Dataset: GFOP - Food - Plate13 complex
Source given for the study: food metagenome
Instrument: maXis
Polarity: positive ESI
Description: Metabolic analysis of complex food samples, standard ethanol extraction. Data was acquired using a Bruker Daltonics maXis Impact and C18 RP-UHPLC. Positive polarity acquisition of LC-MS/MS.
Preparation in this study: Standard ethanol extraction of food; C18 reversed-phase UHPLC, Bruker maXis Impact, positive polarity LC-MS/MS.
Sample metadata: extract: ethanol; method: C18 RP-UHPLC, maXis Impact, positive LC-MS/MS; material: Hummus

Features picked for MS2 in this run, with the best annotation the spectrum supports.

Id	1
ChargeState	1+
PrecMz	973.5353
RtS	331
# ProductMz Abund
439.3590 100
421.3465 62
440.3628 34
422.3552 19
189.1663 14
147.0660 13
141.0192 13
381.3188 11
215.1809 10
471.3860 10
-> Ion C49H81O19+, likely [M+H]+ of C49H80O19; structure open. Estimated probability 0.97.
Peak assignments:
471.3860 C31H51O3+
439.3590 C30H47O2+
422.3552 C30H46O+•
421.3465 C30H45O+
381.3188 C27H41O+
215.1809 C16H23+
147.0660 C6H11O4+
141.0192 C6H5O4+

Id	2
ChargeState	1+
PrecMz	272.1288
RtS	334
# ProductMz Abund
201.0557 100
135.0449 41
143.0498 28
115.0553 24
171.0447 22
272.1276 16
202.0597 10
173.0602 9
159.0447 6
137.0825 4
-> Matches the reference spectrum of Piperyline. Formula C16H17NO3, ion [M+H]+, structure c1c(C=CC=CC(=O)N2CCCC2)ccc2c1OCO2. Isomers are not excluded. (Benzodioxoles).
Peak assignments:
272.1276 precursor
201.0557 C12H9O3+ (*C(=O)C=CC=Cc1ccc2c(c1)OCO2)
173.0602 C11H9O2+ (*C=CC=Cc1ccc2c(c1)OCO2)
171.0447 C11H7O2+
159.0447 C10H7O2+
143.0498 C10H7O+
135.0449 C8H7O2+
115.0553 C9H7+

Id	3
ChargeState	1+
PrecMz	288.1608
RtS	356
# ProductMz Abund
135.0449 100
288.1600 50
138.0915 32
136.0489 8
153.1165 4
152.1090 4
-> C17H21NO3, seen as [M+H]+. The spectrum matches Piperanine, O=C(C=CCCc1ccc2c(c1)OCO2)N1CCCCC1 (MSI level 2). Class: Organoheterocyclic compounds / Benzodioxoles.
Peak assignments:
288.1600 precursor
138.0915 C8H12NO+ (*C=CC(=O)N1CCCCC1)
135.0449 C8H7O2+ methylenedioxybenzyl or methoxybenzoyl

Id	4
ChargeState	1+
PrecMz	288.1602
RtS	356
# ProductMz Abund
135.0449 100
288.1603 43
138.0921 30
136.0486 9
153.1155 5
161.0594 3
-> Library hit: Piperanine; C17H21NO3; [M+H]+; O=C(C=CCCc1ccc2c(c1)OCO2)N1CCCCC1. Isomers are not excluded. Belongs to Organoheterocyclic compounds > Benzodioxoles.
Peak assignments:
288.1603 precursor
138.0921 C8H12NO+ (*C=CC(=O)N1CCCCC1)
135.0449 C8H7O2+ methylenedioxybenzyl or methoxybenzoyl

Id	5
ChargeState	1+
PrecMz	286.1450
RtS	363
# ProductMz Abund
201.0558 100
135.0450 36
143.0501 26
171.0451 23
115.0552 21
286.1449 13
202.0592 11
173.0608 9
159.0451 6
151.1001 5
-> [M+H]+ of Piperine (C17H19NO3); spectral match. O=C(C=CC=Cc1ccc2c(c1)OCO2)N1CCCCC1. Belongs to Alkaloids and derivatives.
Peak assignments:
286.1449 precursor
201.0558 C12H9O3+ (*C(=O)C=CC=Cc1ccc2c(c1)OCO2)
173.0608 C11H9O2+ (*C=CC=Cc1ccc2c(c1)OCO2)
171.0451 C11H7O2+
159.0451 C10H7O2+
143.0501 C10H7O+
135.0450 C8H7O2+
115.0552 C9H7+

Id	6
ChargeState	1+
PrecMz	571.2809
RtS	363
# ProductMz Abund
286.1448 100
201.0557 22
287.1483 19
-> Ion formula C34H39N2O6+; adduct and structure open. Class: Benzodioxoles. Estimated probability 1.00.
Peak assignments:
286.1448 C17H20NO3+
201.0557 C12H9O3+

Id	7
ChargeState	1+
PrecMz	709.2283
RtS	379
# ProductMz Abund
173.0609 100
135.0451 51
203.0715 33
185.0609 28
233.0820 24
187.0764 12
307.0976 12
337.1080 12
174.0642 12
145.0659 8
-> Ion formula C40H37O12+; adduct and structure open. Estimated probability 1.00.
Structure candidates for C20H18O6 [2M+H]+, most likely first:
Sesamin, c1cc2c(cc1C1OCC3C(c4ccc5c(c4)OCO5)OCC13)OCO2, p=30%
not listed, p=70%
Peak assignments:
337.1080 C20H17O5+
307.0976 C19H15O4+
233.0820 C13H13O4+
203.0715 C12H11O3+
187.0764 C12H11O2+
185.0609 C12H9O2+
173.0609 C11H9O2+
145.0659 C10H9O+
135.0451 C8H7O2+

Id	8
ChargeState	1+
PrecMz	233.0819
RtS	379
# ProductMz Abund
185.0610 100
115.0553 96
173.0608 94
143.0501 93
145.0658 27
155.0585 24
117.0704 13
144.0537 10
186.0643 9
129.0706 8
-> Ion formula C13H13O4+; adduct and structure open. Class: Benzodioxoles. Estimated probability 1.00.
Peak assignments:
185.0610 C12H9O2+
173.0608 C11H9O2+
145.0658 C10H9O+
143.0501 C10H7O+
129.0706 C10H9+
117.0704 C9H9+
115.0553 C9H7+

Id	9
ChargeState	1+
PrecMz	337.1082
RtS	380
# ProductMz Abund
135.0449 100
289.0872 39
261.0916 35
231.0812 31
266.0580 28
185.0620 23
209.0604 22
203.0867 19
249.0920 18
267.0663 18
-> [M+H-H2O]+ of Sesamin (C20H18O6); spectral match. c1cc2c(cc1C1OCC3C(c4ccc5c(c4)OCO5)OCC13)OCO2. Belongs to Lignans, neolignans and related compounds > Furanoid lignans.
Peak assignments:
289.0872 C19H13O3+
267.0663 C16H11O4+
266.0580 C16H10O4+•
261.0916 C18H13O2+
249.0920 C17H13O2+
231.0812 C17H11O+
209.0604 C14H9O2+
203.0867 C16H11+
185.0620 C12H9O2+
135.0449 C8H7O2+

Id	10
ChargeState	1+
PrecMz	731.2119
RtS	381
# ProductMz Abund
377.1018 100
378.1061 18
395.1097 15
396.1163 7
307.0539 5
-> Ion formula C40H36NaO12+; adduct and structure open. Estimated probability 0.93.
Peak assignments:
395.1097 C29H15O2+
377.1018 C20H18NaO6+

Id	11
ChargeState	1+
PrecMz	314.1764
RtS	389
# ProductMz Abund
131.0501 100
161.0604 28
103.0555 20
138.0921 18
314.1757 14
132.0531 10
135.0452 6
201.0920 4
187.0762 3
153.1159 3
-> Ion formula C19H24NO3+; adduct and structure open. Class: Benzodioxoles. Estimated probability 1.00.
Peak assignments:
314.1757 precursor
161.0604 C10H9O2+
138.0921 C8H12NO+
135.0452 C8H7O2+
131.0501 C9H7O+
103.0555 C8H7+

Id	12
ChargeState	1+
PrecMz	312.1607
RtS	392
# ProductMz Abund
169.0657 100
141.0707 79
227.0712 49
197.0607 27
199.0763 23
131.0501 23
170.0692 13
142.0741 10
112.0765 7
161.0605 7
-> Ion formula C19H22NO3+; adduct and structure open. Class: Benzodioxoles. Estimated probability 1.00.
Peak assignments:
227.0712 C14H11O3+
199.0763 C13H11O2+
197.0607 C13H9O2+
169.0657 C12H9O+
161.0605 C10H9O2+
141.0707 C11H9+
131.0501 C9H7O+
112.0765 C6H10NO+

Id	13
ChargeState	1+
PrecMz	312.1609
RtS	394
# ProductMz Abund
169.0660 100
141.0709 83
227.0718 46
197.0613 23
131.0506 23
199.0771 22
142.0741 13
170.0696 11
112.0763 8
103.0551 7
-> Ion formula C19H22NO3+; adduct and structure open. Class: Benzodioxoles. Estimated probability 1.00.
Peak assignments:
227.0718 C14H11O3+
199.0771 C13H11O2+
197.0613 C13H9O2+
169.0660 C12H9O+
141.0709 C11H9+
131.0506 C9H7O+
112.0763 C6H10NO+
103.0551 C8H7+

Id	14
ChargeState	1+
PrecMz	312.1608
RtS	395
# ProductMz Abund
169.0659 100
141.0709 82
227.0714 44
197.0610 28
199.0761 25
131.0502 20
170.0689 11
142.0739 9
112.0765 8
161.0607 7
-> Ion formula C19H22NO3+; adduct and structure open. Class: Benzodioxoles. Estimated probability 1.00.
Peak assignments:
227.0714 C14H11O3+
199.0761 C13H11O2+
197.0610 C13H9O2+
169.0659 C12H9O+
161.0607 C10H9O2+
141.0709 C11H9+
131.0502 C9H7O+
112.0765 C6H10NO+

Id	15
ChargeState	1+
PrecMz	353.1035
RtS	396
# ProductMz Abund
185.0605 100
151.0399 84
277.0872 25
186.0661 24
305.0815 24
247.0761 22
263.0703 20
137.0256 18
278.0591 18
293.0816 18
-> Ion formula C20H17O6+; adduct and structure open. Estimated probability 1.00.
Peak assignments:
305.0815 C19H13O4+
293.0816 C18H13O4+
278.0591 C17H10O4+•
277.0872 C18H13O3+
263.0703 C17H11O3+
247.0761 C17H11O2+
185.0605 C12H9O2+
151.0399 C8H7O3+

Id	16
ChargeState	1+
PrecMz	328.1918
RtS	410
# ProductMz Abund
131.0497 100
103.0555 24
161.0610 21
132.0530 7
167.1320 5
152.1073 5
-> Ion formula C20H26NO3+; adduct and structure open. Class: Benzodioxoles. Estimated probability 1.00.
Peak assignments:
161.0610 C10H9O2+
152.1073 C9H14NO+
131.0497 C9H7O+
103.0555 C8H7+

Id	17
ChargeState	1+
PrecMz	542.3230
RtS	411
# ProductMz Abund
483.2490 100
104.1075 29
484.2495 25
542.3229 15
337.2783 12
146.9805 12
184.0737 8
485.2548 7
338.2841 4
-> Ion C26H50NNaO7P+, likely [M+Na]+ of C26H50NO7P; structure open. Class: Glycerophospholipids. Estimated probability 0.99.
Peak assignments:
542.3229 precursor
483.2490 C23H41NaO7P+
337.2783 C24H35N+•
104.1075 C5H14NO+

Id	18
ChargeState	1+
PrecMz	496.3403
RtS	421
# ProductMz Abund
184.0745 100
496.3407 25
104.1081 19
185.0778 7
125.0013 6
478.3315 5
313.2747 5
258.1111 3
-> Fragments are those of a lysophosphatidylcholine. Mass fits LPC 16:0, C24H50NO7P, as [M+H]+.
Peak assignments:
496.3407 precursor
478.3315 C24H49NO6P+
313.2747 C19H37O3+
184.0745 C5H15NO4P+
125.0013 C2H6O4P+
104.1081 C5H14NO+

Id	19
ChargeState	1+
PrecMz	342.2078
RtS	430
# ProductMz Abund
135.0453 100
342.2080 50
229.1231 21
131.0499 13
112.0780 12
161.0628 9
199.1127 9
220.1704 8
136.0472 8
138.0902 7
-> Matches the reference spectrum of Pipernonaline. Formula C21H27NO3, ion [M+H]+, structure O=C(C=CCCCCC=Cc1ccc2c(c1)OCO2)N1CCCCC1. Isomers are not excluded. Class: Benzodioxoles.
Peak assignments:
342.2080 precursor
229.1231 C15H17O2+ (*C=CCCCCC=Cc1ccc2c(c1)OCO2)
220.1704 C14H22NO+ (*C=CCCCCC=CC(=O)N1CCCCC1)
199.1127 C14H15O+
135.0453 C8H7O2+
131.0499 C9H7O+

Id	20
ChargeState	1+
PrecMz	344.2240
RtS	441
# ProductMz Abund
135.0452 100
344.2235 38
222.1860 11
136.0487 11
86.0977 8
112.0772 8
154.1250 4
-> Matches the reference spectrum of Piperolein B. Formula C21H29NO3, ion [M+H]+, structure O=C(CCCCCCC=Cc1ccc2c(c1)OCO2)N1CCCCC1. Isomers are not excluded. (Organoheterocyclic compounds / Benzodioxoles).
Peak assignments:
344.2235 precursor
222.1860 C14H24NO+ (*C=CCCCCCCC(=O)N1CCCCC1)
135.0452 C8H7O2+
112.0772 C6H10NO+ (*C(=O)N1CCCCC1)
86.0977 C5H12N+ (*N1CCCCC1)

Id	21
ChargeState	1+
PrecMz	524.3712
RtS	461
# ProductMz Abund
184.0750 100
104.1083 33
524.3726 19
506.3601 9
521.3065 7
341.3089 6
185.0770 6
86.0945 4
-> Lipid: LPC 18:0 (C26H54NO7P, [M+H]+).
Peak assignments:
524.3726 precursor
341.3089 C21H41O3+
184.0750 C5H15NO4P+
104.1083 C5H14NO+

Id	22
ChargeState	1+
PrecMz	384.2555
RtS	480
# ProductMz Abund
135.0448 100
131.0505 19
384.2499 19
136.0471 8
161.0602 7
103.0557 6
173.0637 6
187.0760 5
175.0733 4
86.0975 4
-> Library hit: guineensine; C24H33NO3; [M+H]+; CC(C)CNC(=O)C=CC=CCCCCCCC=Cc1ccc2c(c1)OCO2. Branching and double-bond position are not determined by this spectrum. Class: Organoheterocyclic compounds > Benzodioxoles.
Peak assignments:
187.0760 C12H11O2+
161.0602 C10H9O2+
135.0448 C8H7O2+
131.0505 C9H7O+
103.0557 C8H7+
86.0975 C5H12N+

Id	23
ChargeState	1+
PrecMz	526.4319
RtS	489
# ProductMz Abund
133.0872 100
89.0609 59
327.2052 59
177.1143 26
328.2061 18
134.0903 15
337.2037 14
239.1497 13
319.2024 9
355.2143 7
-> Ion C27H60NO8+, likely [M+NH4]+ of C27H56O8; structure open. Class: Organooxygen compounds. Estimated probability 0.95.
Structure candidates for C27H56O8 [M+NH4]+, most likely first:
CCCCCCCCCCCCCOCCOCCOCCOCCOCCOCCOCCO, p=19%
CCCCCCCCCCCC(C)OCCOCCOCCOCCOCCOCCOCCO (in silico), p=10%
not listed, p=71%
Peak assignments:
327.2052 C14H31O8+
239.1497 C10H23O6+
